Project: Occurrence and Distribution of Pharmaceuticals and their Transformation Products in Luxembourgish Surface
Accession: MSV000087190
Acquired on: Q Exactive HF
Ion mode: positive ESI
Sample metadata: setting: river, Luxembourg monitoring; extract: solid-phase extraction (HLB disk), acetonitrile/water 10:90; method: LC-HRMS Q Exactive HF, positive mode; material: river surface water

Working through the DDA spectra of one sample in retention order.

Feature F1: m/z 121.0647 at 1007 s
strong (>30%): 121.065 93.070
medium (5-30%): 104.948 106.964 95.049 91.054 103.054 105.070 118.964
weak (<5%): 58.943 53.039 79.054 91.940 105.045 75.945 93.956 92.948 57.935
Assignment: Composition C8H9O+; not identified further. Estimated probability 1.00.
Peak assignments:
- 53.039 C4H5+ loss of C4H4O
- 79.054 C6H7+ loss of C2H2O
- 91.054 C7H7+ loss of CH2O
- 93.070 C7H9+ loss of CO
- 95.049 C6H7O+ loss of C2H2
- 103.054 C8H7+ loss of H2O
- 121.065 precursor

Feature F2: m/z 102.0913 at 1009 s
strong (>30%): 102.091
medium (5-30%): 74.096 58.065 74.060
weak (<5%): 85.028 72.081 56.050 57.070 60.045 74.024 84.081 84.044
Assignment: Composition C5H12NO+; not identified further. Estimated probability 1.00.
Peak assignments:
- 56.050 C3H6N+ loss of C2H6O
- 57.070 C4H9+ loss of CH3NO
- 58.065 C3H8N+ loss of C2H4O
- 60.045 C2H6NO+ loss of C3H6
- 72.081 C4H10N+ loss of CH2O
- 74.060 C3H8NO+ loss of C2H4
- 74.096 C4H12N+ loss of CO
- 84.081 C5H10N+ loss of H2O
- 102.091 precursor

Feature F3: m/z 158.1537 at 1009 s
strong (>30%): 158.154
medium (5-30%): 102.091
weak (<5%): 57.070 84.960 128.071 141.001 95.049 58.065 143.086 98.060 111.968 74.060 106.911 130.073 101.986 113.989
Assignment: C9H20NO+; most likely C9H19NO as [M+H]+. No structure assigned. Estimated probability 0.95.
Peak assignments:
- 57.070 C4H9+
- 58.065 C3H8N+
- 102.091 C5H12NO+ loss of C4H8
- 158.154 precursor

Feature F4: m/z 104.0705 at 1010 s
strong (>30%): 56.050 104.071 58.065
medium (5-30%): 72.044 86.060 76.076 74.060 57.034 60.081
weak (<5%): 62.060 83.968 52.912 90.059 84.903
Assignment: Composition C4H10NO2+; not identified further. Estimated probability 1.00.
Peak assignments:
- 56.050 C3H6N+ loss of CH4O2
- 57.034 C3H5O+ loss of CH5NO
- 58.065 C3H8N+ loss of CH2O2
- 60.081 C3H10N+ loss of CO2
- 62.060 C2H8NO+ loss of C2H2O
- 72.044 C3H6NO+ loss of CH4O
- 74.060 C3H8NO+ loss of CH2O
- 76.076 C3H10NO+ loss of CO
- 86.060 C4H8NO+ loss of H2O
- 104.071 precursor

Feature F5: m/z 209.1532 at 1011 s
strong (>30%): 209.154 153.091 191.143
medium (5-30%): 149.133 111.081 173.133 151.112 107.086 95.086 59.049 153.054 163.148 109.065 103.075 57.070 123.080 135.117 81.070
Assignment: C13H21O2+; most likely C13H20O2 as [M+H]+. No structure assigned. Estimated probability 0.92.
Chance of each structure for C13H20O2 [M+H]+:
- 0.05 CC(=O)C=CC12OC1(C)CCCC2(C)C
- 0.05 hydroxy-beta-ionone, CC(=O)C=CC1=C(C)CC(O)CC1(C)C
- 0.90 none of these
Peak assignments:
- 57.070 C4H9+
- 59.049 C3H7O+
- 81.070 C6H9+
- 95.086 C7H11+
- 103.075 C5H11O2+
- 107.086 C8H11+
- 109.065 C7H9O+
- 111.081 C7H11O+ loss of C6H10O
- 123.080 C8H11O+ loss of C5H10O
- 135.117 C10H15+ loss of C3H6O2
- 149.133 C11H17+ loss of C2H4O2
- 151.112 C10H15O+ loss of C3H6O
- 153.091 C9H13O2+ loss of C4H8
- 163.148 C12H19+ loss of CH2O2
- 173.133 C13H17+ loss of 2 H2O
- 191.143 C13H19O+ loss of H2O
- 209.154 precursor

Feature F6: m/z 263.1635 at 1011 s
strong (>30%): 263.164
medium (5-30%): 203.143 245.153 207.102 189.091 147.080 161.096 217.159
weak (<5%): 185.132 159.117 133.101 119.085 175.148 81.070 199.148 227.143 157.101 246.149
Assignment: Composition C16H23O3+; not identified further. Estimated probability 1.00.
Peak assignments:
- 81.070 C6H9+
- 119.085 C9H11+
- 133.101 C10H13+
- 147.080 C10H11O+
- 157.101 C12H13+
- 159.117 C12H15+
- 161.096 C11H13O+
- 175.148 C13H19+ loss of C3H4O3
- 185.132 C14H17+ loss of C2H6O3
- 189.091 C12H13O2+ loss of C4H10O
- 199.148 C15H19+ loss of CH2O2 + H2O
- 203.143 C14H19O+ loss of C2H4O2
- 207.102 C12H15O3+ loss of C4H8
- 217.159 C15H21O+ loss of CH2O2
- 227.143 C16H19O+ loss of 2 H2O
- 245.153 C16H21O2+ loss of H2O
- 263.164 precursor

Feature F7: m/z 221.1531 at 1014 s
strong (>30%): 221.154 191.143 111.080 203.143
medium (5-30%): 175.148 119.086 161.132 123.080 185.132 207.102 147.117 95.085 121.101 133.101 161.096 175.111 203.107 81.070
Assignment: Composition C14H21O2+; not identified further. Estimated probability 1.00.
Peak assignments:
- 81.070 C6H9+
- 95.085 C7H11+
- 111.080 C7H11O+
- 119.086 C9H11+
- 121.101 C9H13+
- 123.080 C8H11O+ loss of C6H10O
- 133.101 C10H13+ loss of C4H8O2
- 147.117 C11H15+ loss of C3H6O2
- 161.096 C11H13O+ loss of C3H8O
- 161.132 C12H17+ loss of C2H4O2
- 175.111 C12H15O+ loss of C2H6O
- 175.148 C13H19+ loss of CH2O2
- 185.132 C14H17+ loss of 2 H2O
- 191.143 C13H19O+ loss of CH2O
- 203.143 C14H19O+ loss of H2O
- 221.154 precursor

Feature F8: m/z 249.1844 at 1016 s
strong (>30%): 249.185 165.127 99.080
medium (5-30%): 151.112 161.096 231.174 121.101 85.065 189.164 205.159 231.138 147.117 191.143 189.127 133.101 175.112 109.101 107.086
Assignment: Composition C16H25O2+; not identified further. Estimated probability 0.99.
Peak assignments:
- 85.065 C5H9O+
- 99.080 C6H11O+
- 107.086 C8H11+
- 109.101 C8H13+
- 121.101 C9H13+
- 133.101 C10H13+
- 147.117 C11H15+
- 151.112 C10H15O+ loss of C6H10O
- 161.096 C11H13O+ loss of C5H12O
- 165.127 C11H17O+ loss of C5H8O
- 175.112 C12H15O+ loss of C4H10O
- 189.127 C13H17O+ loss of C3H8O
- 189.164 C14H21+ loss of C2H4O2
- 191.143 C13H19O+ loss of C3H6O
- 205.159 C14H21O+ loss of C2H4O
- 231.174 C16H23O+ loss of H2O
- 249.185 precursor

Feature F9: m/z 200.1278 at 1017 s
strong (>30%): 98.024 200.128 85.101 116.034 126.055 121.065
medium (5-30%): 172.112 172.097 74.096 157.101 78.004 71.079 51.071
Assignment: C10H18NO3+; most likely C10H17NO3 as [M+H]+. No structure assigned. Estimated probability 0.94.
Chance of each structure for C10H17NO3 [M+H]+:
- 0.18 4-(hexylamino)-4-oxobut-2-enoic acid, CCCCCCNC(=O)C=CC(=O)O
- 0.07 4-(3-methylpentan-2-ylamino)-4-oxobut-2-enoic acid, CCC(C)C(C)NC(=O)C=CC(=O)O
- 0.03 4-(2-ethylbutylamino)-4-oxobut-2-enoic acid, CCC(CC)CNC(=O)C=CC(=O)O
- 0.72 none of these
Peak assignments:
- 74.096 C4H12N+
- 85.101 C6H13+
- 98.024 C4H4NO2+
- 116.034 C4H6NO3+ loss of C6H12
- 121.065 C8H9O+ loss of C2H9NO2
- 126.055 C6H8NO2+ loss of C4H10O
- 172.097 C8H14NO3+ loss of C2H4
- 200.128 precursor

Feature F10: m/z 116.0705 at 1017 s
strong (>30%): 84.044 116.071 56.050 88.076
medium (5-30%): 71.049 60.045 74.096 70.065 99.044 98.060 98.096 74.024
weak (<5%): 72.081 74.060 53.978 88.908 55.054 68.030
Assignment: Composition C5H10NO2+; not identified further. Estimated probability 1.00.
Peak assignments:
- 56.050 C3H6N+ loss of C2H4O2
- 60.045 C2H6NO+ loss of C3H4O
- 70.065 C4H8N+ loss of CH2O2
- 71.049 C4H7O+ loss of CH3NO
- 72.081 C4H10N+ loss of CO2
- 74.024 C2H4NO2+ loss of C3H6
- 84.044 C4H6NO+ loss of CH4O
- 88.076 C4H10NO+ loss of CO
- 98.060 C5H8NO+ loss of H2O
- 99.044 C5H7O2+ loss of NH3
- 116.071 precursor

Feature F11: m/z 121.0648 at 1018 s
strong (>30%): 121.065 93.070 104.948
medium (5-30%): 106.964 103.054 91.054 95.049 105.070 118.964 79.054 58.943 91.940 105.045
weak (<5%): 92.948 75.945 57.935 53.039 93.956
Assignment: Composition C8H9O+; not identified further. Estimated probability 1.00.
Peak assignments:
- 53.039 C4H5+ loss of C4H4O
- 79.054 C6H7+ loss of C2H2O
- 91.054 C7H7+ loss of CH2O
- 93.070 C7H9+ loss of CO
- 95.049 C6H7O+ loss of C2H2
- 103.054 C8H7+ loss of H2O
- 121.065 precursor

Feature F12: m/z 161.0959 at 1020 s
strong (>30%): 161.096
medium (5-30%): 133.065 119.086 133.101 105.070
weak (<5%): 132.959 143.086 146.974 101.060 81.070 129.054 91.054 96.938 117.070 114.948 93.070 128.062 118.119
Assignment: Composition C11H13O+; not identified further. Estimated probability 1.00.
Peak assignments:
- 81.070 C6H9+ loss of C5H4O
- 91.054 C7H7+ loss of C4H6O
- 93.070 C7H9+ loss of C4H4O
- 105.070 C8H9+ loss of C3H4O
- 117.070 C9H9+ loss of C2H4O
- 119.086 C9H11+ loss of C2H2O
- 133.065 C9H9O+ loss of C2H4
- 133.101 C10H13+ loss of CO
- 143.086 C11H11+ loss of H2O
- 161.096 precursor

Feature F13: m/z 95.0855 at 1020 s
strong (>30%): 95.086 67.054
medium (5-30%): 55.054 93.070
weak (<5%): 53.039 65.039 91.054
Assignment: Composition C7H11+; not identified further. Estimated probability 1.00.
Peak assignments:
- 53.039 C4H5+ loss of C3H6
- 55.054 C4H7+ loss of C3H4
- 67.054 C5H7+ loss of C2H4
- 95.086 precursor

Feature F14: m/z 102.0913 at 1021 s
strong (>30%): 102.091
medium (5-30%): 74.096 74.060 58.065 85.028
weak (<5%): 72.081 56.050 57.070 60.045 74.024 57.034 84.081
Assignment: Composition C5H12NO+; not identified further. Estimated probability 1.00.
Peak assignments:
- 56.050 C3H6N+ loss of C2H6O
- 57.034 C3H5O+ loss of C2H7N
- 57.070 C4H9+ loss of CH3NO
- 58.065 C3H8N+ loss of C2H4O
- 60.045 C2H6NO+ loss of C3H6
- 72.081 C4H10N+ loss of CH2O
- 74.060 C3H8NO+ loss of C2H4
- 74.096 C4H12N+ loss of CO
- 84.081 C5H10N+ loss of H2O
- 102.091 precursor

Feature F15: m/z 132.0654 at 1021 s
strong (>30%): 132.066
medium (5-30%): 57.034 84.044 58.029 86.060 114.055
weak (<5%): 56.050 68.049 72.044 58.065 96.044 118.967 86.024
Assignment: C5H10NO3+; most likely C5H9NO3 as [M+H]+. No structure assigned. Estimated probability 0.72.
Peak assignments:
- 56.050 C3H6N+ loss of C2H4O3
- 57.034 C3H5O+ loss of C2H5NO2
- 58.029 C2H4NO+ loss of C3H6O2
- 58.065 C3H8N+ loss of C2H2O3
- 68.049 C4H6N+ loss of CH2O2 + H2O
- 72.044 C3H6NO+ loss of C2H4O2
- 84.044 C4H6NO+ loss of CH4O2
- 86.024 C3H4NO2+ loss of C2H6O
- 86.060 C4H8NO+ loss of CH2O2
- 96.044 C5H6NO+ loss of 2 H2O
- 114.055 C5H8NO2+ loss of H2O
- 132.066 precursor

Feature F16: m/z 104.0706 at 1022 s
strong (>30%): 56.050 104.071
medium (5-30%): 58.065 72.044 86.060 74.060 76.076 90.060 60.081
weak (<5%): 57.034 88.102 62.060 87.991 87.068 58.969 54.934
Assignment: Composition C4H10NO2+; not identified further. Estimated probability 1.00.
Peak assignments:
- 56.050 C3H6N+ loss of CH4O2
- 57.034 C3H5O+ loss of CH5NO
- 58.065 C3H8N+ loss of CH2O2
- 60.081 C3H10N+ loss of CO2
- 72.044 C3H6NO+ loss of CH4O
- 74.060 C3H8NO+ loss of CH2O
- 76.076 C3H10NO+ loss of CO
- 86.060 C4H8NO+ loss of H2O
- 104.071 precursor

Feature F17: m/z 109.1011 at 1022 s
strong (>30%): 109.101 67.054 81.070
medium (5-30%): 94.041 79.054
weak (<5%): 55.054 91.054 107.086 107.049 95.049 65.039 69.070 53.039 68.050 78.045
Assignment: Composition C8H13+; not identified further. Estimated probability 1.00.
Peak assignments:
- 55.054 C4H7+ loss of C4H6
- 67.054 C5H7+ loss of C3H6
- 79.054 C6H7+ loss of C2H6
- 81.070 C6H9+ loss of C2H4
- 109.101 precursor

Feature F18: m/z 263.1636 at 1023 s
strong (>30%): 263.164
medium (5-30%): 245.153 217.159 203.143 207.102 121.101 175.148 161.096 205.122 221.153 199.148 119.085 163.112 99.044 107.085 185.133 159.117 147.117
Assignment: Composition C16H23O3+; not identified further. Estimated probability 1.00.
Peak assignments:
- 99.044 C5H7O2+
- 107.085 C8H11+
- 119.085 C9H11+
- 121.101 C9H13+
- 147.117 C11H15+
- 159.117 C12H15+
- 161.096 C11H13O+
- 163.112 C11H15O+
- 175.148 C13H19+ loss of C3H4O3
- 185.133 C14H17+ loss of C2H6O3
- 199.148 C15H19+ loss of CH2O2 + H2O
- 203.143 C14H19O+ loss of C2H4O2
- 205.122 C13H17O2+ loss of C3H6O
- 207.102 C12H15O3+ loss of C4H8
- 217.159 C15H21O+ loss of CH2O2
- 221.153 C14H21O2+ loss of C2H2O
- 245.153 C16H21O2+ loss of H2O
- 263.164 precursor

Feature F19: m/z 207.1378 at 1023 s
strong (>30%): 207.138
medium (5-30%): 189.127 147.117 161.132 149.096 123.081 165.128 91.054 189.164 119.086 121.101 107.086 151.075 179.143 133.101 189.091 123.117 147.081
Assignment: Composition C13H19O2+; not identified further. Estimated probability 1.00.
Peak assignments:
- 91.054 C7H7+
- 107.086 C8H11+
- 119.086 C9H11+ loss of C4H8O2
- 121.101 C9H13+ loss of C4H6O2
- 123.081 C8H11O+ loss of C5H8O
- 123.117 C9H15+ loss of C4H4O2
- 133.101 C10H13+ loss of C3H6O2
- 147.081 C10H11O+ loss of C3H8O
- 147.117 C11H15+ loss of C2H4O2
- 149.096 C10H13O+ loss of C3H6O
- 151.075 C9H11O2+ loss of C4H8
- 161.132 C12H17+ loss of CH2O2
- 165.128 C11H17O+ loss of C2H2O
- 179.143 C12H19O+ loss of CO
- 189.127 C13H17O+ loss of H2O
- 207.138 precursor

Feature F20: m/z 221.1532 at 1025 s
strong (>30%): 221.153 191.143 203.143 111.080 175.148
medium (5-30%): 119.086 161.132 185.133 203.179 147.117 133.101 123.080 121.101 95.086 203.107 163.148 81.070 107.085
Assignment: Composition C14H21O2+; not identified further. Estimated probability 1.00.
Peak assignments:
- 81.070 C6H9+
- 95.086 C7H11+
- 107.085 C8H11+
- 111.080 C7H11O+
- 119.086 C9H11+
- 121.101 C9H13+
- 123.080 C8H11O+ loss of C6H10O
- 133.101 C10H13+ loss of C4H8O2
- 147.117 C11H15+ loss of C3H6O2
- 161.132 C12H17+ loss of C2H4O2
- 163.148 C12H19+ loss of C2H2O2
- 175.148 C13H19+ loss of CH2O2
- 185.133 C14H17+ loss of 2 H2O
- 191.143 C13H19O+ loss of CH2O
- 203.143 C14H19O+ loss of H2O
- 221.153 precursor

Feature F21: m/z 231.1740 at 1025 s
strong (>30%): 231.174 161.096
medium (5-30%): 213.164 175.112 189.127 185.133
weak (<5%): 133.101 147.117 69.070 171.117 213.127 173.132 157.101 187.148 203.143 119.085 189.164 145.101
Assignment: Composition C16H23O+; not identified further. Estimated probability 0.99.
Peak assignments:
- 69.070 C5H9+
- 119.085 C9H11+
- 133.101 C10H13+ loss of C6H10O
- 147.117 C11H15+ loss of C5H8O
- 157.101 C12H13+ loss of C4H10O
- 161.096 C11H13O+ loss of C5H10
- 171.117 C13H15+ loss of C3H8O
- 173.132 C13H17+ loss of C3H6O
- 175.112 C12H15O+ loss of C4H8
- 185.133 C14H17+ loss of C2H6O
- 187.148 C14H19+ loss of C2H4O
- 189.127 C13H17O+ loss of C3H6
- 203.143 C14H19O+ loss of C2H4
- 213.164 C16H21+ loss of H2O
- 231.174 precursor

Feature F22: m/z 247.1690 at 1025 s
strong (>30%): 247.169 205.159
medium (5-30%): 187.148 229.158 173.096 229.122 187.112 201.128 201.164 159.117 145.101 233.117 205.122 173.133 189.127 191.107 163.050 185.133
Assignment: Composition C16H23O2+; not identified further. Estimated probability 0.99.
Peak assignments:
- 145.101 C11H13+
- 159.117 C12H15+ loss of C4H8O2
- 173.096 C12H13O+ loss of C4H10O
- 173.133 C13H17+ loss of C3H6O2
- 185.133 C14H17+ loss of C2H6O2
- 187.112 C13H15O+ loss of C3H8O
- 187.148 C14H19+ loss of C2H4O2
- 189.127 C13H17O+ loss of C3H6O
- 191.107 C12H15O2+ loss of C4H8
- 201.128 C14H17O+ loss of C2H6O
- 201.164 C15H21+ loss of CH2O2
- 205.122 C13H17O2+ loss of C3H6
- 205.159 C14H21O+ loss of C2H2O
- 229.158 C16H21O+ loss of H2O
- 247.169 precursor

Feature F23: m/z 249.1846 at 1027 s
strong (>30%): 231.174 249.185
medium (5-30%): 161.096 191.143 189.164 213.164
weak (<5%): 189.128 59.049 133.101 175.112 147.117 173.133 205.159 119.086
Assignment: C16H25O2+; most likely C16H24O2 as [M+H]+. No structure assigned. Estimated probability 0.98.
Chance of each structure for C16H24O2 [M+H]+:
- 0.13 CC1=C2CC3CC(CO)C(C)C2(CC1=O)C3(C)C
- 0.08 CCCC1CCC2=C(CCC3(C)C2=CCC3O)O1
- 0.04 CC1(C)CCCC2(C)C1=CC(=O)C1(C)OCCC21
- 0.75 none of these
Peak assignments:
- 59.049 C3H7O+
- 161.096 C11H13O+ loss of C5H12O
- 189.128 C13H17O+ loss of C3H8O
- 189.164 C14H21+ loss of C2H4O2
- 191.143 C13H19O+ loss of C3H6O
- 213.164 C16H21+ loss of 2 H2O
- 231.174 C16H23O+ loss of H2O
- 249.185 precursor

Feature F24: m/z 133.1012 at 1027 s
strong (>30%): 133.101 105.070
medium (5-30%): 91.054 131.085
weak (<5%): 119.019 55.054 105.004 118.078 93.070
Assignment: Composition C10H13+; not identified further. Estimated probability 1.00.
Peak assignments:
- 55.054 C4H7+ loss of C6H6
- 91.054 C7H7+ loss of C3H6
- 105.070 C8H9+ loss of C2H4
- 133.101 precursor

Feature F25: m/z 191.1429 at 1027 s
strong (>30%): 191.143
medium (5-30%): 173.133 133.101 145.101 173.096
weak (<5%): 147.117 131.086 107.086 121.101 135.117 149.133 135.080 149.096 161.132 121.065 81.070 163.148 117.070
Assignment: Composition C13H19O+; not identified further. Estimated probability 1.00.
Peak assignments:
- 81.070 C6H9+
- 107.086 C8H11+ loss of C5H8O
- 117.070 C9H9+ loss of C4H10O
- 121.065 C8H9O+ loss of C5H10
- 121.101 C9H13+ loss of C4H6O
- 131.086 C10H11+ loss of C3H8O
- 133.101 C10H13+ loss of C3H6O
- 135.080 C9H11O+ loss of C4H8
- 135.117 C10H15+ loss of C3H4O
- 145.101 C11H13+ loss of C2H6O
- 147.117 C11H15+ loss of C2H4O
- 149.096 C10H13O+ loss of C3H6
- 149.133 C11H17+ loss of C2H2O
- 161.132 C12H17+ loss of CH2O
- 163.148 C12H19+ loss of CO
- 173.133 C13H17+ loss of H2O
- 191.143 precursor

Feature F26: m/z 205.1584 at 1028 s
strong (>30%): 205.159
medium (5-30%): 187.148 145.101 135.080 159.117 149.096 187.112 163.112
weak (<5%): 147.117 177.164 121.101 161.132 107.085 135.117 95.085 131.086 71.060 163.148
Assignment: Composition C14H21O+; not identified further. Estimated probability 1.00. Co-elutes with F22, which gives this ion as a fragment: possibly formed in the source.
Peak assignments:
- 95.085 C7H11+
- 107.085 C8H11+ loss of C6H10O
- 121.101 C9H13+ loss of C5H8O
- 131.086 C10H11+ loss of C4H10O
- 135.080 C9H11O+ loss of C5H10
- 135.117 C10H15+ loss of C4H6O
- 145.101 C11H13+ loss of C3H8O
- 147.117 C11H15+ loss of C3H6O
- 149.096 C10H13O+ loss of C4H8
- 159.117 C12H15+ loss of C2H6O
- 161.132 C12H17+ loss of C2H4O
- 163.112 C11H15O+ loss of C3H6
- 163.148 C12H19+ loss of C2H2O
- 177.164 C13H21+ loss of CO
- 187.148 C14H19+ loss of H2O
- 205.159 precursor

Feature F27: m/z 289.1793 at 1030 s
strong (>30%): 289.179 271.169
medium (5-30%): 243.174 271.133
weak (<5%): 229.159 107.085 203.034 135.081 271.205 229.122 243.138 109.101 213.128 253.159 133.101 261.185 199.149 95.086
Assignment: Composition C18H25O3+; not identified further. Estimated probability 0.98.
Peak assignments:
- 95.086 C7H11+
- 107.085 C8H11+
- 109.101 C8H13+
- 133.101 C10H13+
- 135.081 C9H11O+
- 199.149 C15H19+ loss of C3H6O3
- 213.128 C15H17O+ loss of C3H8O2
- 229.122 C15H17O2+ loss of C3H8O
- 229.159 C16H21O+ loss of C2H4O2
- 243.138 C16H19O2+ loss of C2H6O
- 243.174 C17H23O+ loss of CH2O2
- 253.159 C18H21O+ loss of 2 H2O
- 261.185 C17H25O2+ loss of CO
- 271.169 C18H23O2+ loss of H2O
- 289.179 precursor

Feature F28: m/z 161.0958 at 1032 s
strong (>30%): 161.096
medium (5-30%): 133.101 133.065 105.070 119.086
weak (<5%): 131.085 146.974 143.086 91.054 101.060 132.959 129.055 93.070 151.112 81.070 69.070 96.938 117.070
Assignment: Composition C11H13O+; not identified further. May be an in-source fragment. Estimated probability 0.99.
Peak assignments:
- 69.070 C5H9+ loss of C6H4O
- 81.070 C6H9+ loss of C5H4O
- 91.054 C7H7+ loss of C4H6O
- 93.070 C7H9+ loss of C4H4O
- 105.070 C8H9+ loss of C3H4O
- 117.070 C9H9+ loss of C2H4O
- 119.086 C9H11+ loss of C2H2O
- 131.085 C10H11+ loss of CH2O
- 133.065 C9H9O+ loss of C2H4
- 133.101 C10H13+ loss of CO
- 143.086 C11H11+ loss of H2O
- 161.096 precursor

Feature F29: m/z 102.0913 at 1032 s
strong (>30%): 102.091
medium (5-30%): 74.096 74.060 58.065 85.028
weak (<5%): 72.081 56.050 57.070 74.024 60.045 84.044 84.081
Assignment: Composition C5H12NO+; not identified further. Estimated probability 1.00.
Peak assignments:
- 56.050 C3H6N+ loss of C2H6O
- 57.070 C4H9+ loss of CH3NO
- 58.065 C3H8N+ loss of C2H4O
- 60.045 C2H6NO+ loss of C3H6
- 72.081 C4H10N+ loss of CH2O
- 74.060 C3H8NO+ loss of C2H4
- 74.096 C4H12N+ loss of CO
- 84.081 C5H10N+ loss of H2O
- 102.091 precursor
